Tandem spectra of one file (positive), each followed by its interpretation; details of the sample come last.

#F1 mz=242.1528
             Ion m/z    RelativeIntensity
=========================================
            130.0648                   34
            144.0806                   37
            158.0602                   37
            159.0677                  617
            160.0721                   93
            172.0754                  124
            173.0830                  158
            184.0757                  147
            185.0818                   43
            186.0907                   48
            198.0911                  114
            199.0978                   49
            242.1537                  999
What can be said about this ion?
Composition C16H20NO+; not identified further. Likely class: Quinolines and derivatives. Confidence 1.00. tR 8.3 min.
Peaks: 130.0648 C9H8N+; 144.0806 C10H10N+ loss of C6H10O; 158.0602 C10H8NO+ loss of C6H12; 159.0677 C10H9NO+•; 172.0754 C11H10NO+ loss of C5H10; 173.0830 C11H11NO+•; 184.0757 C12H10NO+ loss of C4H10; 186.0907 C12H12NO+ loss of C4H8; 198.0911 C13H12NO+ loss of C3H8; 242.1537 C16H20NO+ (precursor)

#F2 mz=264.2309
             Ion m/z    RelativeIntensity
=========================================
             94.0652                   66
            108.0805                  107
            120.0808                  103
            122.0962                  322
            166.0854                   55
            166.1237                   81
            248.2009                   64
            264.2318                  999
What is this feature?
Composition C17H30NO+; not identified further. Confidence 0.94. tR 8.4 min.
Peaks: 94.0652 C6H8N+; 108.0805 C7H10N+; 120.0808 C8H10N+; 122.0962 C8H12N+; 248.2009 C16H26NO+ loss of CH4; 264.2318 C17H30NO+ (precursor)

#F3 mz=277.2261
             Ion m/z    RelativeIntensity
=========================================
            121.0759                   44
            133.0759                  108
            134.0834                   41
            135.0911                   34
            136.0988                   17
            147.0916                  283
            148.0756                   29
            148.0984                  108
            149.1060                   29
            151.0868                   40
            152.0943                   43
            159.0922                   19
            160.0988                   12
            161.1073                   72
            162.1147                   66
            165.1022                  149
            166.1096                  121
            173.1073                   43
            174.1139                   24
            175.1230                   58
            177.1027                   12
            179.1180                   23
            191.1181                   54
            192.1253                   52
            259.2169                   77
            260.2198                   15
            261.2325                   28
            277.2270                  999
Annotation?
Composition C17H29N2O+; not identified further. Confidence 0.92. tR 8.5 min.
Peaks: 121.0759 C7H9N2+; 133.0759 C8H9N2+; 134.0834 C8H10N2+•; 135.0911 C8H11N2+; 147.0916 C9H11N2+; 148.0756 C9H10NO+; 148.0984 C9H12N2+•; 151.0868 C8H11N2O+; 152.0943 C8H12N2O+•; 161.1073 C10H13N2+; 162.1147 C10H14N2+•; 165.1022 C9H13N2O+; 166.1096 C9H14N2O+•; 175.1230 C11H15N2+; 177.1027 C10H13N2O+; 179.1180 C10H15N2O+ loss of C7H14; 191.1181 C11H15N2O+ loss of C6H14; 192.1253 C11H16N2O+•; 259.2169 C17H27N2+ loss of H2O; 277.2270 C17H29N2O+ (precursor)

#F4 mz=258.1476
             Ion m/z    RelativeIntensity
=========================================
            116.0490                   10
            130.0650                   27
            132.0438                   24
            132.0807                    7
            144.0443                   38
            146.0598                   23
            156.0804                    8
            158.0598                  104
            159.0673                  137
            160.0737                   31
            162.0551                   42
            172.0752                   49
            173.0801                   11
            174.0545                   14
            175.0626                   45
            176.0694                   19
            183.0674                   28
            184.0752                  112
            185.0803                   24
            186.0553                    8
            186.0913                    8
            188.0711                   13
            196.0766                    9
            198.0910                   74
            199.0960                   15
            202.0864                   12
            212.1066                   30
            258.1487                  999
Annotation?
Level 4: C16H19NO2 | [M+H]+. tR 8.5 min.
Peaks: 116.0490 C8H6N+; 130.0650 C9H8N+; 132.0438 C8H6NO+; 132.0807 C9H10N+; 144.0443 C9H6NO+; 146.0598 C9H8NO+; 156.0804 C11H10N+; 158.0598 C10H8NO+; 159.0673 C10H9NO+•; 162.0551 C9H8NO2+ loss of C7H12; 172.0752 C11H10NO+ loss of C5H10O; 174.0545 C10H8NO2+ loss of C6H12; 175.0626 C10H9NO2+•; 183.0674 C12H9NO+•; 184.0752 C12H10NO+ loss of C4H10O; 186.0553 C11H8NO2+ loss of C5H12; 186.0913 C12H12NO+ loss of C4H8O; 188.0711 C11H10NO2+ loss of C5H10; 198.0910 C13H12NO+ loss of C3H8O; 202.0864 C12H12NO2+ loss of C4H8; 212.1066 C14H14NO+ loss of C2H6O; 258.1487 C16H20NO2+ (precursor)

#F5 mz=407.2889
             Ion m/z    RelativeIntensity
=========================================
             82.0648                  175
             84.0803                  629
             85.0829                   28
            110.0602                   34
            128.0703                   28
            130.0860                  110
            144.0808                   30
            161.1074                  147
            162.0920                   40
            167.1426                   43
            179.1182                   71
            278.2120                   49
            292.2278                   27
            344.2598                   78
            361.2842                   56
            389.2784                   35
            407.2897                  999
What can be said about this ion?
C23H39N2O4+; most likely C23H38N2O4 as [M+H]+. No structure assigned. Confidence 0.71. tR 8.7 min.
Peaks: 82.0648 C5H8N+; 84.0803 C5H10N+; 110.0602 C6H8NO+; 128.0703 C6H10NO2+; 130.0860 C6H12NO2+; 144.0808 C10H10N+; 161.1074 C10H13N2+; 162.0920 C10H12NO+; 167.1426 C11H19O+; 179.1182 C10H15N2O+; 278.2120 C17H28NO2+; 292.2278 C18H30NO2+; 361.2842 C22H37N2O2+ loss of CH2O2; 389.2784 C23H37N2O3+ loss of H2O; 407.2897 C23H39N2O4+ (precursor)

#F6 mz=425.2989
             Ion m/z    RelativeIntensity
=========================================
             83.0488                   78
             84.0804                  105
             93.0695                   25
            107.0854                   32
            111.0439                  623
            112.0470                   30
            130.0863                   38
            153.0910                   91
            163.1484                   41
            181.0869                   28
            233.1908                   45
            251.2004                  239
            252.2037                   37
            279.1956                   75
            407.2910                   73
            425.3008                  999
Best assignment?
Tentative composition C23H41N2O5+. Confidence 0.66. tR 8.8 min.
Peaks: 83.0488 C5H7O+; 84.0804 C5H10N+; 93.0695 C7H9+; 107.0854 C8H11+; 111.0439 C6H7O2+; 130.0863 C6H12NO2+; 153.0910 C9H13O2+; 163.1484 C12H19+; 251.2004 C16H27O2+; 279.1956 C17H27O3+; 407.2910 C23H39N2O4+ loss of H2O; 425.3008 C23H41N2O5+ (precursor)

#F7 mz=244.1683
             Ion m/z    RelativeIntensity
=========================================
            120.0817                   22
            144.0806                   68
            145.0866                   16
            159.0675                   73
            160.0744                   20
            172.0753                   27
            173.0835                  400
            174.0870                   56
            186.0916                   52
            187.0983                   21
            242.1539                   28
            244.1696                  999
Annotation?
C16H22NO+; most likely C16H21NO as [M+H]+. No structure assigned. Likely class: Quinolines and derivatives. Confidence 1.00. tR 8.8 min.
Possible structures for C16H21NO [M+H]+ (probability): 2-hexyl-1-methylquinolin-4-one, CCCCCCc1cc(=O)c2ccccc2n1C, p=0.17; 3-hexyl-2-methyl-1H-quinolin-4-one, CCCCCCc1c(C)[nH]c2ccccc2c1=O, p=0.06; 2-hexyl-3-methyl-1H-quinolin-4-one, CCCCCCc1[nH]c2ccccc2c(=O)c1C (in silico), p=0.06; none of these, p=0.71
Peaks: 144.0806 C10H10N+; 159.0675 C10H9NO+•; 172.0753 C11H10NO+ loss of C5H12; 173.0835 C11H11NO+•; 186.0916 C12H12NO+ loss of C4H10; 244.1696 C16H22NO+ (precursor)

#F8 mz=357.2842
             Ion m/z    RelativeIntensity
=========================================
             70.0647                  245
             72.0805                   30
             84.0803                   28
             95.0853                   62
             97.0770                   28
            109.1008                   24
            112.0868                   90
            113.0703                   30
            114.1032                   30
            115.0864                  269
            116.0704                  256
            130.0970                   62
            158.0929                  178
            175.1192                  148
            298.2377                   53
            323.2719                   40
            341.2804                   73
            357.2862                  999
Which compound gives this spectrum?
Tentative: Arg-C12:0 (C18H36N4O3, [M+H]+), CCCCCCCCCCCC(=O)NC(CCCN=C(N)N)C(=O)O, or a close isomer. The spectrum does not place double bonds or branches. Compound class: Organic acids and derivatives / Carboxylic acids and derivatives. tR 8.8 min.
Peaks: 70.0647 C4H8N+; 72.0805 C4H10N+; 95.0853 C7H11+; 109.1008 C8H13+; 112.0868 C5H10N3+; 113.0703 C5H9N2O+; 114.1032 C5H12N3+; 115.0864 C5H11N2O+; 116.0704 C5H10NO2+; 130.0970 C5H12N3O+; 158.0929 C6H12N3O2+; 175.1192 C6H15N4O2+; 298.2377 C17H32NO3+ loss of CH5N3; 357.2862 C18H37N4O3+ (precursor)

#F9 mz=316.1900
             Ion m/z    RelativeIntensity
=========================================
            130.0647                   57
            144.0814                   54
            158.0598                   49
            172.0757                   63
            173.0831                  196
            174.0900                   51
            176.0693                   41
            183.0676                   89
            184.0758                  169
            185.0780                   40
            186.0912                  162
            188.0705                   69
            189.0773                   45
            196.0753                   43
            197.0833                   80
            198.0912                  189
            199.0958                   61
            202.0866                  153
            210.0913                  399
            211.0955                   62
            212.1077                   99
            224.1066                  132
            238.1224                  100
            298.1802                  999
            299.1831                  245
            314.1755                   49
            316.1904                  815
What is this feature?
C19H26NO3+; most likely C19H25NO3 as [M+H]+. No structure assigned. Confidence 0.92. tR 8.8 min.
Peaks: 130.0647 C9H8N+; 144.0814 C10H10N+; 158.0598 C10H8NO+; 172.0757 C11H10NO+; 173.0831 C11H11NO+•; 184.0758 C12H10NO+; 186.0912 C12H12NO+; 188.0705 C11H10NO2+; 198.0912 C13H12NO+; 202.0866 C12H12NO2+; 212.1077 C14H14NO+; 238.1224 C16H16NO+ loss of C3H10O2; 298.1802 C19H24NO2+ loss of H2O; 316.1904 C19H26NO3+ (precursor)

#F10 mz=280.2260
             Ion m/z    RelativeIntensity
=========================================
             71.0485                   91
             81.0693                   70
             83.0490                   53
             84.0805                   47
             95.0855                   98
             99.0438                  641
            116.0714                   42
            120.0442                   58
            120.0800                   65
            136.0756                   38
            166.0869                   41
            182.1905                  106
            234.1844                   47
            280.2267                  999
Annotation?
Composition C17H30NO2+; not identified further. Confidence 0.99. tR 9.0 min.
Peaks: 71.0485 C4H7O+; 81.0693 C6H9+; 83.0490 C5H7O+; 84.0805 C5H10N+; 95.0855 C7H11+; 99.0438 C5H7O2+; 116.0714 C5H10NO2+; 120.0442 C7H6NO+; 120.0800 C8H10N+; 136.0756 C8H10NO+; 166.0869 C9H12NO2+; 182.1905 C12H24N+ loss of C5H6O2; 234.1844 C15H24NO+ loss of C2H6O; 280.2267 C17H30NO2+ (precursor)

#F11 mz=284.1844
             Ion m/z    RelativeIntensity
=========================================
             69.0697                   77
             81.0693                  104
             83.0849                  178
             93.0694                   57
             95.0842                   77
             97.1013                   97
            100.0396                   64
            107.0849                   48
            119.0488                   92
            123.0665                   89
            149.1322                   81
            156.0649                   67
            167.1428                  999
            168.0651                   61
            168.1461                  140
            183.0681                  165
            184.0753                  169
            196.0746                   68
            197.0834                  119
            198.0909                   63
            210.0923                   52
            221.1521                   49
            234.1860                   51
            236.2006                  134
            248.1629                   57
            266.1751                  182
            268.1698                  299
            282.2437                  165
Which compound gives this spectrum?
Composition C15H26NO4+; not identified further. Confidence 1.00. tR 9.0 min.
Peaks: 69.0697 C5H9+; 81.0693 C6H9+; 83.0849 C6H11+; 93.0694 C7H9+; 97.1013 C7H13+; 100.0396 C4H6NO2+; 107.0849 C8H11+; 119.0488 C8H7O+; 149.1322 C11H17+; 156.0649 C7H10NO3+; 167.1428 C11H19O+; 168.0651 C8H10NO3+; 266.1751 C15H24NO3+ loss of H2O

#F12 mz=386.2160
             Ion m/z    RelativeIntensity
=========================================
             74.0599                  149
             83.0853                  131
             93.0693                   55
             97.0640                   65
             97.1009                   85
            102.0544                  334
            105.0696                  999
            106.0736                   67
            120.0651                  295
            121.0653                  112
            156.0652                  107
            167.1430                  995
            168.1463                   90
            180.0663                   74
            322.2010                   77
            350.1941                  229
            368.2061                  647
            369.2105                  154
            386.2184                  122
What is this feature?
Tentative composition C19H32NO7+. Confidence 0.50. tR 9.0 min.
Peaks: 74.0599 C3H8NO+; 83.0853 C6H11+; 93.0693 C7H9+; 97.0640 C6H9O+; 97.1009 C7H13+; 102.0544 C4H8NO2+; 105.0696 C8H9+; 120.0651 C4H10NO3+; 121.0653 C8H9O+; 156.0652 C7H10NO3+; 167.1430 C11H19O+; 180.0663 C9H10NO3+; 322.2010 C18H28NO4+ loss of CH2O2 + H2O; 368.2061 C19H30NO6+ loss of H2O; 386.2184 C19H32NO7+ (precursor)

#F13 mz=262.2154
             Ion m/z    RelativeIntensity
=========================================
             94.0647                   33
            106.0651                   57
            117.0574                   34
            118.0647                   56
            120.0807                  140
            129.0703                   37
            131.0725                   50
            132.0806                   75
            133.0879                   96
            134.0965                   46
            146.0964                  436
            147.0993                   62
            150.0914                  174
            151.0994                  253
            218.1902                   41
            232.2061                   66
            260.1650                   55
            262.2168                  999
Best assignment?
C17H28NO+; most likely C17H27NO as [M+H]+. No structure assigned. Confidence 0.84. tR 9.1 min.
Peaks: 94.0647 C6H8N+; 106.0651 C7H8N+; 118.0647 C8H8N+; 120.0807 C8H10N+; 129.0703 C10H9+; 131.0725 C9H9N+•; 132.0806 C9H10N+; 134.0965 C9H12N+; 146.0964 C10H12N+; 150.0914 C9H12NO+; 151.0994 C9H13NO+•; 218.1902 C15H24N+ loss of C2H4O; 232.2061 C16H26N+ loss of CH2O; 262.2168 C17H28NO+ (precursor)

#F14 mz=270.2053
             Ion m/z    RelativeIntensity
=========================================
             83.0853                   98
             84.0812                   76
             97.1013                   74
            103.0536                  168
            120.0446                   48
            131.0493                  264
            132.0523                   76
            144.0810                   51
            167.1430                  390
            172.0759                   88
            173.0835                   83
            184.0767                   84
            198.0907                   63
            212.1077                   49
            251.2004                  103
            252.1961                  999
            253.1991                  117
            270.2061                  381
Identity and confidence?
Composition C15H28NO3+; not identified further. Confidence 0.98. tR 9.2 min.
Peaks: 83.0853 C6H11+; 84.0812 C5H10N+; 97.1013 C7H13+; 103.0536 C8H7+; 120.0446 C7H6NO+; 131.0493 C9H7O+; 144.0810 C10H10N+; 167.1430 C11H19O+; 252.1961 C15H26NO2+ loss of H2O; 270.2061 C15H28NO3+ (precursor)

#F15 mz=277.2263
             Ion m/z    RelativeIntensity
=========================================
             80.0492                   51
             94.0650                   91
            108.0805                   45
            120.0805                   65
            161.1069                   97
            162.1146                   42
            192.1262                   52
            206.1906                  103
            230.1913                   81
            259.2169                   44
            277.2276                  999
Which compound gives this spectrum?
Tentative composition C17H29N2O+. Confidence 0.82. tR 9.2 min.
Peaks: 80.0492 C5H6N+; 94.0650 C6H8N+; 108.0805 C7H10N+; 120.0805 C8H10N+; 161.1069 C10H13N2+; 162.1146 C10H14N2+•; 192.1262 C11H16N2O+•; 206.1906 C14H24N+ loss of C3H5NO; 259.2169 C17H27N2+ loss of H2O; 277.2276 C17H29N2O+ (precursor)

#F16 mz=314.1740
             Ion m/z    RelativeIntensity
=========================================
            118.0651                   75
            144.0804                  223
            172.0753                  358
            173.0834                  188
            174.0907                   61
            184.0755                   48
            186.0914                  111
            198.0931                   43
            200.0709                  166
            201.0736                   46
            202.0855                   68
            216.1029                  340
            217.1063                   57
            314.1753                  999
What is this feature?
Composition C19H24NO3+; not identified further. Likely class: Quinolines and derivatives. Confidence 0.94. tR 9.2 min.
Peaks: 118.0651 C8H8N+; 144.0804 C10H10N+; 172.0753 C11H10NO+; 173.0834 C11H11NO+•; 174.0907 C11H12NO+; 184.0755 C12H10NO+; 186.0914 C12H12NO+; 200.0709 C12H10NO2+; 202.0855 C12H12NO2+; 314.1753 C19H24NO3+ (precursor)

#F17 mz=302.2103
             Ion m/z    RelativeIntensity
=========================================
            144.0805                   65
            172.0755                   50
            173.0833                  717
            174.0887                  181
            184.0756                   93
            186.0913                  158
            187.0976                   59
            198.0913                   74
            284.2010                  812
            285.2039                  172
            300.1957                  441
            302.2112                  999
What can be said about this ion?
C19H28NO2+; most likely C19H27NO2 as [M+H]+. No structure assigned. Likely class: Quinolines and derivatives. Confidence 1.00. tR 9.2 min.
Possible structures for C19H27NO2 [M+H]+ (probability): CCCCCCCCCc1c(C)c(O)c2ccccc2[n+]1[O-], p=0.26; Cc1c(CCCCCCCCCO)[nH]c2ccccc2c1=O (in silico), p=0.04; none of these, p=0.70
Peaks: 144.0805 C10H10N+; 172.0755 C11H10NO+; 173.0833 C11H11NO+•; 186.0913 C12H12NO+; 284.2010 C19H26NO+ loss of H2O; 302.2112 C19H28NO2+ (precursor)

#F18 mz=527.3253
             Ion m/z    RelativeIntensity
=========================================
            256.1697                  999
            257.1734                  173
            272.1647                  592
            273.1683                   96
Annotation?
Unassigned. tR 9.3 min.

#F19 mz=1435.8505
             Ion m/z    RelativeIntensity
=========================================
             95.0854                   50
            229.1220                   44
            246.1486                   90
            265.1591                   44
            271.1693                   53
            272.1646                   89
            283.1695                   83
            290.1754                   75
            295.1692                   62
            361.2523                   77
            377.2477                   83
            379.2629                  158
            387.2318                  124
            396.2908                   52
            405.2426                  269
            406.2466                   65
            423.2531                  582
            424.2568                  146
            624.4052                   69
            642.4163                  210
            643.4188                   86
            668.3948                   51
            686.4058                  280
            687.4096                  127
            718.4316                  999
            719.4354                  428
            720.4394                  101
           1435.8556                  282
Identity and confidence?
Not annotated. tR 9.3 min.

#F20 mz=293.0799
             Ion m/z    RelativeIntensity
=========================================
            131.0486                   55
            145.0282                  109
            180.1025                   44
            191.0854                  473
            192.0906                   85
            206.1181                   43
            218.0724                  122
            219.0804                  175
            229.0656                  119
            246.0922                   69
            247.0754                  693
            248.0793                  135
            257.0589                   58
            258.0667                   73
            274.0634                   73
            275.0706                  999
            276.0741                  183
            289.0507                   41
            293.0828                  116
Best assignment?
C18H13O4+; most likely C18H12O4 as [M+H]+. No structure assigned. Confidence 0.99. tR 9.4 min.
Possible structures for C18H12O4 [M+H]+ (probability): Polyporic acid, O=C1C(O)=C(c2ccccc2)C(=O)C(O)=C1c1ccccc1, p=0.24; triphenylene-1,2,3,4-tetrol, Oc1c(O)c(O)c2c3ccccc3c3ccccc3c2c1O, p=0.06; O=C1OC(O)c2cccc3ccc(-c4ccc(O)cc4)c1c23, p=0.04; none of these, p=0.66
Peaks: 131.0486 C9H7O+; 145.0282 C9H5O2+; 191.0854 C15H11+; 218.0724 C16H10O+•; 219.0804 C16H11O+ loss of C2H2O3; 247.0754 C17H11O2+ loss of CH2O2; 275.0706 C18H11O3+ loss of H2O; 293.0828 C18H13O4+ (precursor)

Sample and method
Organism: Burkholderia thailandensis
Mass spectrometer: impact II
Material: bacterial culture extract
Accession: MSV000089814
